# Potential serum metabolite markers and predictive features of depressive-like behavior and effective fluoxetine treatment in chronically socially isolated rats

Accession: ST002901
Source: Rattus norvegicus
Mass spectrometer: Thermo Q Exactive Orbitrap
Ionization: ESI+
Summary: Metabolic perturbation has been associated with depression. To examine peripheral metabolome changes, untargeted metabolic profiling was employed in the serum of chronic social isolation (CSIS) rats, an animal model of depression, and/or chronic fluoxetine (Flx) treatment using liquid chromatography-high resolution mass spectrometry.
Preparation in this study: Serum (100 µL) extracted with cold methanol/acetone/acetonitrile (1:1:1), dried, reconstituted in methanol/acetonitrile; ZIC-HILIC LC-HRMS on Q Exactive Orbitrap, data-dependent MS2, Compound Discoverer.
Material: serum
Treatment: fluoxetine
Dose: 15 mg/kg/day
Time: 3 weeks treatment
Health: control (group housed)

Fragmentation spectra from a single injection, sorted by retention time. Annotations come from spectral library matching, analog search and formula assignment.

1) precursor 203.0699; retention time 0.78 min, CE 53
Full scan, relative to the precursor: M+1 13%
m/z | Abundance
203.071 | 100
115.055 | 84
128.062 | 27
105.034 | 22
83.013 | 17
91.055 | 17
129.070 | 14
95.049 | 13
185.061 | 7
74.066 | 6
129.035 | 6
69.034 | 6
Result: The ion is C12H11O3+.
Peak assignments: 69.034 = C4H5O+ (loss of C8H6O2) | 83.013 = C4H3O2+ (loss of C8H8O) | 91.055 = C7H7+ (loss of C5H4O3) | 95.049 = C6H7O+ (loss of C6H4O2) | 105.034 = C7H5O+ (loss of C5H6O2) | 115.055 = C9H7+ (loss of C3H4O3) | 128.062 = C10H8+• | 129.035 = C9H5O+ (loss of C3H6O2) | 129.070 = C10H9+ (loss of C2H2O3) | 185.061 = C12H9O2+ (loss of H2O) | 203.071 = C12H11O3+ (precursor)

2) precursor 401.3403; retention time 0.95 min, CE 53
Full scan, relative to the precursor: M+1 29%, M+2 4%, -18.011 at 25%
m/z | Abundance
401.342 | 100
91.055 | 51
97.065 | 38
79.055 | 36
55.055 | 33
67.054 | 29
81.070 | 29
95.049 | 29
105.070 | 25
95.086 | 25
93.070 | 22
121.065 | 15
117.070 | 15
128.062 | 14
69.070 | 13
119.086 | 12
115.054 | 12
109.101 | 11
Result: The ion is C27H45O2+.
Structure candidates for C27H44O2 [M+H]+, most likely first: alfacalcidol, C=C1C(=CC=C2CCCC3(C)C2CCC3C(C)CCCC(C)C)CC(O)CC1O (0.20) | Calcidiol, C=C1CCC(O)CC1=CC=C1CCCC2(C)C1CCC2C(C)CCCC(C)(C)O (0.09) | C=C1C(=CC=C2CCCC3(C)C2CCC3C(C)CCCC(C)(C)O)CCCC1O (0.06) | C=C1CC(O)C(O)CC1=CC=C1CCCC2(C)C1CCC2C(C)CCCC(C)C (0.06) | something else (0.59)
Peak assignments: 55.055 = C4H7+ | 67.054 = C5H7+ | 69.070 = C5H9+ | 79.055 = C6H7+ | 81.070 = C6H9+ | 91.055 = C7H7+ | 93.070 = C7H9+ | 95.049 = C6H7O+ | 95.086 = C7H11+ | 97.065 = C6H9O+ | 105.070 = C8H9+ | 109.101 = C8H13+ | 115.054 = C9H7+ | 117.070 = C9H9+ | 119.086 = C9H11+ | 121.065 = C8H9O+ | 128.062 = C10H8+• | 401.342 = C27H45O2+ (precursor)

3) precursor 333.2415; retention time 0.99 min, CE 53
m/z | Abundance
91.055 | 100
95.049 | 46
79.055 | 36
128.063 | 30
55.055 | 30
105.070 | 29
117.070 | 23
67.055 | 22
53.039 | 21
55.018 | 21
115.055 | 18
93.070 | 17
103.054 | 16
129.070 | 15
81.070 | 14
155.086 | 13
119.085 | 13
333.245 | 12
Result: The ion is C21H33O3+.
Peak assignments: 53.039 = C4H5+ | 55.018 = C3H3O+ | 55.055 = C4H7+ | 67.055 = C5H7+ | 79.055 = C6H7+ | 81.070 = C6H9+ | 91.055 = C7H7+ | 93.070 = C7H9+ | 95.049 = C6H7O+ | 103.054 = C8H7+ | 105.070 = C8H9+ | 115.055 = C9H7+ | 117.070 = C9H9+ | 119.085 = C9H11+ | 128.063 = C10H8+• | 129.070 = C10H9+ | 155.086 = C12H11+ (loss of C9H22O3) | 333.245 = C21H33O3+ (precursor)

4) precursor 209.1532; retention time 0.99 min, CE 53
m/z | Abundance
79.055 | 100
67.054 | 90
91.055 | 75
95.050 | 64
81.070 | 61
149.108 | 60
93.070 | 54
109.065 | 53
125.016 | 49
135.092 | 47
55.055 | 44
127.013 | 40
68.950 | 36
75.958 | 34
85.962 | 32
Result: The ion is C13H21O2+.
Peak assignments: 55.055 = C4H7+ (loss of C9H14O2) | 67.054 = C5H7+ (loss of C8H14O2) | 79.055 = C6H7+ (loss of C7H14O2) | 81.070 = C6H9+ (loss of C7H12O2) | 91.055 = C7H7+ (loss of C6H14O2) | 93.070 = C7H9+ (loss of C6H12O2) | 95.050 = C6H7O+ (loss of C7H14O) | 109.065 = C7H9O+ (loss of C6H12O)

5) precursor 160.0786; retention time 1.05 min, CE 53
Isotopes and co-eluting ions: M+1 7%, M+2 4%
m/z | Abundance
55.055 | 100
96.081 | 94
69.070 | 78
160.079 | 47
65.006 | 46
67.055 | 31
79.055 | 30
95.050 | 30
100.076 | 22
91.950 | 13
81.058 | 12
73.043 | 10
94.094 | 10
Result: The ion is C7H14NOS+.
Peak assignments: 55.055 = C4H7+ (loss of C3H7NOS) | 65.006 = CH5OS+ (loss of C6H9N) | 67.055 = C5H7+ (loss of C2H7NOS) | 69.070 = C5H9+ (loss of C2H5NOS) | 79.055 = C6H7+ (loss of CH7NOS) | 95.050 = C6H7O+ (loss of CH7NS) | 96.081 = C6H10N+ (loss of CH4OS) | 100.076 = C5H10NO+ (loss of C2H4S) | 160.079 = C7H14NOS+ (precursor)

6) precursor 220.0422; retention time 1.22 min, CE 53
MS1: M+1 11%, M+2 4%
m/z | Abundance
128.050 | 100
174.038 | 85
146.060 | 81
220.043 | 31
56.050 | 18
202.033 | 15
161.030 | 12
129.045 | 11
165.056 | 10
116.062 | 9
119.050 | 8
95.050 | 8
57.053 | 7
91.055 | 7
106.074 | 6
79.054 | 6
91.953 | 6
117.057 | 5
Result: The ion is C11H10NO2S+.
Peak assignments: 56.050 = C3H6N+ (loss of C8H4O2S) | 79.054 = C6H7+ (loss of C5H3NO2S) | 91.055 = C7H7+ (loss of C4H3NO2S) | 95.050 = C6H7O+ (loss of C5H3NOS) | 119.050 = C8H7O+ (loss of C3H3NOS) | 128.050 = C9H6N+ (loss of C2H4O2S) | 146.060 = C9H8NO+ (loss of C2H2OS) | 161.030 = C9H7NS+• | 174.038 = C10H8NS+ (loss of CH2O2) | 202.033 = C11H8NOS+ (loss of H2O) | 220.043 = C11H10NO2S+ (precursor)

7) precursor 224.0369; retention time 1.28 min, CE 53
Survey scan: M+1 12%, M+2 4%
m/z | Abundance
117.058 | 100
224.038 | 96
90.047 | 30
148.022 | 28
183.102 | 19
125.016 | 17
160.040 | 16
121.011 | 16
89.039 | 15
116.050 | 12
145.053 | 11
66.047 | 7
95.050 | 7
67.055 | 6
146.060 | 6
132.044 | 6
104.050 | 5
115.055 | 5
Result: Best ion formula, uncertain: C10H10NO3S+.
Structure candidates for C10H9NO3S [M+H]+, most likely first: 2-methylsulfonyl-1H-indole-3-carbaldehyde, CS(=O)(=O)c1[nH]c2ccccc2c1C=O (0.33) | 3-methylsulfonyl-1H-quinolin-4-one, CS(=O)(=O)c1c[nH]c2ccccc2c1=O (0.23) | something else (0.44)
Peak assignments: 67.055 = C5H7+ (loss of C5H3NO3S) | 89.039 = C7H5+ (loss of C3H5NO3S) | 90.047 = C7H6+• | 95.050 = C6H7O+ (loss of C4H3NO2S) | 104.050 = C7H6N+ (loss of C3H4O3S) | 115.055 = C9H7+ (loss of CH3NO3S) | 116.050 = C8H6N+ (loss of C2H4O3S) | 117.058 = C8H7N+• | 121.011 = C7H5S+ (loss of C3H5NO3) | 132.044 = C8H6NO+ (loss of C2H4O2S) | 145.053 = C9H7NO+• | 146.060 = C9H8NO+ (loss of CH2O2S) | 148.022 = C8H6NS+ (loss of C2H4O3) | 160.040 = C9H6NO2+ (loss of CH4OS) | 224.038 = C10H10NO3S+ (precursor)

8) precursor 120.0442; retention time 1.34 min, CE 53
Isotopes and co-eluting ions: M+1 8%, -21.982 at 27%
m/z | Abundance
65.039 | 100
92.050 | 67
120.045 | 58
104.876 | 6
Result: C7H6NO+; most likely C7H5NO as [M+H]+. No structure assigned.
Structure candidates for C7H5NO [M+H]+, most likely first: Benzoxazole, c1ccc2ocnc2c1 (0.14) | Anthranil, c1ccc2nocc2c1 (0.05) | 2-Hydroxybenzonitrile, N#Cc1ccccc1O (0.04) | something else (0.77)
Peak assignments: 65.039 = C5H5+ (loss of C2HNO) | 92.050 = C6H6N+ (loss of CO) | 120.045 = C7H6NO+ (precursor)

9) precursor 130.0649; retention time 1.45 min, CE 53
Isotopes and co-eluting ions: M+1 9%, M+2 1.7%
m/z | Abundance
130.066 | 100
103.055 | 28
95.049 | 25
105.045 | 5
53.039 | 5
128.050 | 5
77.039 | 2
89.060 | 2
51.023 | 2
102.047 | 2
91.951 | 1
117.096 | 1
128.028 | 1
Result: Putatively Quinoline (C9H7N, [M+H]+): c1ccc2ncccc2c1 Ambiguous: Isoquinoline (c1ccc2cnccc2c1) fits too.
Peak assignments: 51.023 = C4H3+ (loss of C5H5N) | 77.039 = C6H5+ (loss of C3H3N) | 103.055 = C8H7+ (loss of HCN) | 130.066 = C9H8N+ (precursor)

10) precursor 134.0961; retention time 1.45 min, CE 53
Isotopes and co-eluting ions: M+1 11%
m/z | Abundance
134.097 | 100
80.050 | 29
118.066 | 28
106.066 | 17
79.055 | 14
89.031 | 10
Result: The ion is C9H12N+. Possibly formed in the source.
Peak assignments: 79.055 = C6H7+ (loss of C3H5N) | 80.050 = C5H6N+ (loss of C4H6) | 106.066 = C7H8N+ (loss of C2H4) | 118.066 = C8H8N+ (loss of CH4) | 134.097 = C9H12N+ (precursor)

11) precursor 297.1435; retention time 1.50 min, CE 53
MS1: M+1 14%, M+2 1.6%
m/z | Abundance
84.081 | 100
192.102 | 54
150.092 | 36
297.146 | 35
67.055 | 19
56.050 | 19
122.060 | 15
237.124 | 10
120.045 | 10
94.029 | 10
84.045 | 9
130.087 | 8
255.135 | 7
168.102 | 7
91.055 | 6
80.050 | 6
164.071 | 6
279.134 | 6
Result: C14H21N2O5+; most likely C14H20N2O5 as [M+H]+. No structure assigned.
Peak assignments: 56.050 = C3H6N+ | 67.055 = C5H7+ | 80.050 = C5H6N+ | 84.045 = C4H6NO+ | 84.081 = C5H10N+ | 91.055 = C7H7+ | 94.029 = C5H4NO+ | 120.045 = C7H6NO+ (loss of C7H15NO4) | 122.060 = C7H8NO+ (loss of C7H13NO4) | 130.087 = C6H12NO2+ (loss of C8H9NO3) | 150.092 = C9H12NO+ (loss of C5H9NO4) | 164.071 = C9H10NO2+ (loss of C5H11NO3) | 168.102 = C9H14NO2+ (loss of C5H7NO3) | 192.102 = C11H14NO2+ (loss of C3H7NO3) | 237.124 = C12H17N2O3+ (loss of C2H4O2) | 255.135 = C12H19N2O4+ (loss of C2H2O) | 297.146 = C14H21N2O5+ (precursor)

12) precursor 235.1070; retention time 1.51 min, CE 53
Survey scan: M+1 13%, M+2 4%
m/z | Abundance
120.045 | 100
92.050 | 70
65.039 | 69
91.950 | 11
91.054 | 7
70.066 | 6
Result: Best ion formula, uncertain: C12H15N2O3+.
Peak assignments: 65.039 = C5H5+ (loss of C7H10N2O3) | 70.066 = C4H8N+ (loss of C8H7NO3) | 91.054 = C7H7+ (loss of C5H8N2O3) | 92.050 = C6H6N+ (loss of C6H9NO3) | 120.045 = C7H6NO+ (loss of C5H9NO2)
